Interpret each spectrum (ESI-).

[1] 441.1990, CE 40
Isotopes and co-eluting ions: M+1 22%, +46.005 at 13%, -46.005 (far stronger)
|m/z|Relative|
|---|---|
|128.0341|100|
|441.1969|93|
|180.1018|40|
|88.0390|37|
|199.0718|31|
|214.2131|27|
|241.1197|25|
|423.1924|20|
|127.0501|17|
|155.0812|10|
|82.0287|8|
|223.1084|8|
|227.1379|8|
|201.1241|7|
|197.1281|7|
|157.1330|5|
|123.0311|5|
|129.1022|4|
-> Composition C19H29N4O8-; not identified further. Class: Polypeptides. Estimated probability 0.94. tR 215 s.
Assigned peaks: 82.0287: C4H4NO-; 88.0390: C3H6NO2-; 123.0311: C4H3N4O-; 127.0501: C5H7N2O2-; 128.0341: C5H6NO3-; 129.1022: C6H13N2O-; 155.0812: C7H11N2O2-; 157.1330: C8H17N2O-; 180.1018: C10H14NO2-; 197.1281: C10H17N2O2-; 199.0718: C8H11N2O4-; 201.1241: C9H17N2O3-; 223.1084: C11H15N2O3-; 227.1379: C11H19N2O3-; 441.1969: C19H29N4O8- precursor

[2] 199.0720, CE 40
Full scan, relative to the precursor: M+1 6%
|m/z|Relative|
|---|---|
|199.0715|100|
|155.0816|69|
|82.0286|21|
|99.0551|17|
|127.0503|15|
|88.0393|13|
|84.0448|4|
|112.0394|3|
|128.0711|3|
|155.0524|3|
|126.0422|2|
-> Composition C8H11N2O4-; not identified further. Class: Carboxylic acids and derivatives. Estimated probability 1.00. tR 216 s.
Assigned peaks: 82.0286: C4H4NO-; 84.0448: C4H6NO-; 88.0393: C3H6NO2-; 99.0551: C4H7N2O-; 112.0394: C5H6NO2- loss of C3H5NO2; 127.0503: C5H7N2O2- loss of C3H4O2; 128.0711: C6H10NO2- loss of C2HNO2; 155.0816: C7H11N2O2- loss of CO2; 199.0715: C8H11N2O4- precursor

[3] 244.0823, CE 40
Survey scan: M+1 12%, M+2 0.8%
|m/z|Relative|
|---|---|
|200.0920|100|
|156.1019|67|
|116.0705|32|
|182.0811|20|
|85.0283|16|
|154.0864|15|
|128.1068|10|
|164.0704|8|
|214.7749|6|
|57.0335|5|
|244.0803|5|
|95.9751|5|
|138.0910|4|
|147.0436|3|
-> Composition C10H14NO6-; not identified further. Class: Carboxylic acids and derivatives. Estimated probability 0.99. tR 215 s.
Assigned peaks: 57.0335: C3H5O-; 85.0283: C4H5O2-; 116.0705: C5H10NO2-; 128.1068: C7H14NO-; 138.0910: C8H12NO-; 154.0864: C8H12NO2- loss of C2H2O4; 156.1019: C8H14NO2- loss of C2O4; 164.0704: C9H10NO2- loss of CH4O4; 182.0811: C9H12NO3- loss of CH2O3; 200.0920: C9H14NO4- loss of CO2; 244.0803: C10H14NO6- precursor

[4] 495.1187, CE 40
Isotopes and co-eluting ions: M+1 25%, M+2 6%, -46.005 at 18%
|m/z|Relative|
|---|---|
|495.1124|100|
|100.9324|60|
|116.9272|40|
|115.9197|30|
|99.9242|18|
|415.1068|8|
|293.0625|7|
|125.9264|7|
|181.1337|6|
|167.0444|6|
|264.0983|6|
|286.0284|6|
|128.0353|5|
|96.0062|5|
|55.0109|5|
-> Not annotated. tR 215 s.

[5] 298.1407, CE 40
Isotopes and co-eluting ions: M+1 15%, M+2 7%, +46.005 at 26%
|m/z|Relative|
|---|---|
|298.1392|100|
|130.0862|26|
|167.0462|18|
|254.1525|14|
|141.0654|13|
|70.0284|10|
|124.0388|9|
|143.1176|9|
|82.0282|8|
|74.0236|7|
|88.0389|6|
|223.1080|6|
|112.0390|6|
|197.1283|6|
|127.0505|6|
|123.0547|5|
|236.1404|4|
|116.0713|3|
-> C13H20N3O5-; most likely C13H21N3O5 as [M-H]-. No structure assigned. Estimated probability 0.96. tR 214 s.
Assigned peaks: 70.0284: C3H4NO-; 74.0236: C2H4NO2-; 82.0282: C4H4NO-; 88.0389: C3H6NO2-; 112.0390: C5H6NO2-; 116.0713: C5H10NO2-; 123.0547: C6H7N2O-; 124.0388: C6H6NO2-; 127.0505: C5H7N2O2-; 130.0862: C6H12NO2-; 141.0654: C6H9N2O2-; 143.1176: C7H15N2O-; 167.0462: C7H7N2O3-; 197.1283: C10H17N2O2-; 223.1080: C11H15N2O3- loss of C2H5NO2; 236.1404: C12H18N3O2- loss of CH2O3; 298.1392: C13H20N3O5- precursor

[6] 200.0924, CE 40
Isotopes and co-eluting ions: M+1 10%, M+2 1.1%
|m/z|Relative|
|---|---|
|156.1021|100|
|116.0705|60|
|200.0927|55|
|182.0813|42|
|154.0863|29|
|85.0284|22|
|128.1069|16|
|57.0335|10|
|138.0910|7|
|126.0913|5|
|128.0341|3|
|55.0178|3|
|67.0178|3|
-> Composition C9H14NO4-; not identified further. Class: Carboxylic acids and derivatives. Estimated probability 1.00. tR 215 s.
Assigned peaks: 57.0335: C3H5O-; 85.0284: C4H5O2-; 116.0705: C5H10NO2- loss of C4H4O2; 126.0913: C7H12NO- loss of C2H2O3; 128.1069: C7H14NO- loss of C2O3; 138.0910: C8H12NO- loss of CH2O3; 154.0863: C8H12NO2- loss of CH2O2; 156.1021: C8H14NO2- loss of CO2; 182.0813: C9H12NO3- loss of H2O; 200.0927: C9H14NO4- precursor

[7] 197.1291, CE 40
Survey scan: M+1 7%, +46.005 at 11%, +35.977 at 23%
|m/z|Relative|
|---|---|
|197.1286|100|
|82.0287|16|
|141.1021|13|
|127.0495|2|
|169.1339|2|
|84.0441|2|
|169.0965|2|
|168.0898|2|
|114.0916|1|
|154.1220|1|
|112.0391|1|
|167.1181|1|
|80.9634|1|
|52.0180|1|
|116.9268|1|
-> Composition C10H17N2O2-; not identified further. Class: Carboxylic acids and derivatives. Possibly formed in the source. Estimated probability 1.00. tR 215 s.
Assigned peaks: 82.0287: C4H4NO-; 84.0441: C4H6NO-; 112.0391: C5H6NO2- loss of C5H11N; 114.0916: C6H12NO- loss of C4H5NO; 127.0495: C5H7N2O2- loss of C5H10; 141.1021: C7H13N2O- loss of C3H4O; 154.1220: C9H16NO- loss of HNCO; 167.1181: C9H15N2O- loss of CH2O; 169.0965: C8H13N2O2- loss of C2H4; 169.1339: C9H17N2O- loss of CO; 197.1286: C10H17N2O2- precursor

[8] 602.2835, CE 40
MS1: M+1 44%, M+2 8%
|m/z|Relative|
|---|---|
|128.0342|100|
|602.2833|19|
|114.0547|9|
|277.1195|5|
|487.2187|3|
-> C29H40N5O9-; most likely C29H41N5O9 as [M-H]-. No structure assigned. Estimated probability 0.99. tR 215 s.
Assigned peaks: 114.0547: C5H8NO2-; 128.0342: C5H6NO3-; 602.2833: C29H40N5O9- precursor
Ranked candidates for C29H41N5O9 [M-H]-: beta-casochemotide-1, CC(C)C(NC(=O)C1CCCN1C(=O)C(N)Cc1ccc(O)cc1)C(=O)NC(CCC(=O)O)C(=O)N1CCCC1C(=O)O 0.30; not listed 0.70

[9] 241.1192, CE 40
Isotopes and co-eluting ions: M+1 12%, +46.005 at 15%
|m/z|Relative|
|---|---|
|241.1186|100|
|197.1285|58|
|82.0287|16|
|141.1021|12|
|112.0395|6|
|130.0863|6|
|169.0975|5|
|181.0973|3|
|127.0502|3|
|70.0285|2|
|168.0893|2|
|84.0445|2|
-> Composition C11H17N2O4-; not identified further. Class: Carboxylic acids and derivatives. Possibly formed in the source. Estimated probability 1.00. tR 215 s.
Assigned peaks: 82.0287: C4H4NO-; 112.0395: C5H6NO2-; 127.0502: C5H7N2O2-; 130.0863: C6H12NO2-; 141.1021: C7H13N2O-; 169.0975: C8H13N2O2- loss of C3H4O2; 181.0973: C9H13N2O2- loss of C2H4O2; 197.1285: C10H17N2O2- loss of CO2; 241.1186: C11H17N2O4- precursor

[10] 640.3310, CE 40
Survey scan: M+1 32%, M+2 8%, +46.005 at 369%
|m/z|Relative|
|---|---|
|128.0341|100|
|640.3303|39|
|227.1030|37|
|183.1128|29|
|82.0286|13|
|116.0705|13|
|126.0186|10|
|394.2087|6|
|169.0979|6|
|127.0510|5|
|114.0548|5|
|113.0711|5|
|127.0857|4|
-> C28H46N7O10-; most likely C28H47N7O10 as [M-H]-. No structure assigned. Class: Carboxylic acids and derivatives. Estimated probability 0.97. tR 215 s.
Assigned peaks: 82.0286: C4H4NO-; 113.0711: C5H9N2O-; 114.0548: C5H8NO2-; 116.0705: C5H10NO2-; 126.0186: C5H4NO3-; 127.0510: C5H7N2O2-; 127.0857: C6H11N2O-; 128.0341: C5H6NO3-; 169.0979: C8H13N2O2-; 183.1128: C9H15N2O2-; 394.2087: C18H28N5O5-; 640.3303: C28H46N7O10- precursor

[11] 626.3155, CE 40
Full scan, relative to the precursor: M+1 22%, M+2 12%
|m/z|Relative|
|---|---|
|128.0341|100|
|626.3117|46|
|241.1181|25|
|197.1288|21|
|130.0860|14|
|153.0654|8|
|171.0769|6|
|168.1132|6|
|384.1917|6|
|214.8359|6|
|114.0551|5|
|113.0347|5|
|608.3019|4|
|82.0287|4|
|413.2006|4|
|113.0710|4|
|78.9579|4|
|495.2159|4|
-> C27H44N7O10-; most likely C27H45N7O10 as [M-H]-. No structure assigned. Estimated probability 0.94. tR 215 s.
Assigned peaks: 82.0287: C4H4NO-; 113.0347: C4H5N2O2-; 113.0710: C5H9N2O-; 114.0551: C5H8NO2-; 128.0341: C5H6NO3-; 130.0860: C6H12NO2-; 153.0654: C7H9N2O2-; 168.1132: C8H14N3O-; 171.0769: C7H11N2O3-; 197.1288: C10H17N2O2-; 413.2006: C18H29N4O7-; 608.3019: C27H42N7O9- loss of H2O; 626.3117: C27H44N7O10- precursor

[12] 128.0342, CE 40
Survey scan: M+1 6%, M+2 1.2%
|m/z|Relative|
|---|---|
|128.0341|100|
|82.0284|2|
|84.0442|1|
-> Composition C5H6NO3-; not identified further. Class: Carboxylic acids and derivatives. Possibly formed in the source. Estimated probability 1.00. tR 215 s.
Assigned peaks: 82.0284: C4H4NO- loss of CH2O2; 84.0442: C4H6NO- loss of CO2; 128.0341: C5H6NO3- precursor
